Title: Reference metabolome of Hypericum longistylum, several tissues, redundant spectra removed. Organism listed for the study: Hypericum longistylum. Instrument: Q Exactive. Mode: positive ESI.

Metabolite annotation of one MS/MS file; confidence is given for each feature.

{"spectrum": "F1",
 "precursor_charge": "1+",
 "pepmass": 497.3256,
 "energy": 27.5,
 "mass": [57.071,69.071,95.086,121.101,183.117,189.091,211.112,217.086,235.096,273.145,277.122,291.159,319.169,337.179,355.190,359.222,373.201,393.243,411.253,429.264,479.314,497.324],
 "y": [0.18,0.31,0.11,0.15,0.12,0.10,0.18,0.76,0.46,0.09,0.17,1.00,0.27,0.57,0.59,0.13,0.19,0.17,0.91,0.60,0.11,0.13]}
Best ion formula, uncertain: C31H45O5+.
Assigned peaks: 57.071 C4H9+; 69.071 C5H9+; 95.086 C7H11+; 121.101 C9H13+; 183.117 C14H15+; 189.091 C12H13O2+; 211.112 C15H15O+; 217.086 C13H13O3+; 235.096 C13H15O4+; 291.159 C17H23O4+; 337.179 C22H25O3+; 355.190 C22H27O4+; 359.222 C22H31O4+; 373.201 C22H29O5+; 393.243 C26H33O3+; 411.253 C26H35O4+ loss of C5H10O; 429.264 C26H37O5+ loss of C5H8; 497.324 C31H45O5+ precursor

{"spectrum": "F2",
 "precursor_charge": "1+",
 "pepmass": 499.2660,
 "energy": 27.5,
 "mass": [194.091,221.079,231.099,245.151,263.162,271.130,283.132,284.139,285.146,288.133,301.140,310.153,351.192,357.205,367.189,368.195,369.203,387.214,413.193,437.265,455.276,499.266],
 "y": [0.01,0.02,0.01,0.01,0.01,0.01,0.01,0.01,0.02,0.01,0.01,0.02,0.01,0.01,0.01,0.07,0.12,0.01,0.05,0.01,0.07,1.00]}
Likely formula C27H40O7 ([M+Na]+, ion C27H40NaO7+).
Assigned peaks: 221.079 C10H14NaO4+; 231.099 C12H16NaO3+; 245.151 C14H22NaO2+; 263.162 C14H24NaO3+; 271.130 C15H20NaO3+; 283.132 C16H20NaO3+; 284.139 C16H21NaO3+•; 285.146 C16H22NaO3+; 301.140 C16H22NaO4+; 310.153 C18H23NaO3+•; 351.192 C21H28NaO3+; 357.205 C20H30NaO4+; 367.189 C21H28NaO4+; 368.195 C21H29NaO4+•; 369.203 C21H30NaO4+; 387.214 C21H32NaO5+; 413.193 C22H30NaO6+ loss of C5H10O; 437.265 C26H38NaO4+ loss of CH2O3; 455.276 C26H40NaO5+ loss of CO2; 499.266 C27H40NaO7+ precursor

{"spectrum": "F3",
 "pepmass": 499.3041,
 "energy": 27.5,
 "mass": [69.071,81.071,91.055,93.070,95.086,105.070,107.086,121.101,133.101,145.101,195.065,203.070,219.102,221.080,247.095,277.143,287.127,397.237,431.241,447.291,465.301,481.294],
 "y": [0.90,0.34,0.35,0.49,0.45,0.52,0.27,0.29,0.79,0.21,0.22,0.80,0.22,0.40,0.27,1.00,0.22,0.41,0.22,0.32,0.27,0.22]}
Unassigned.
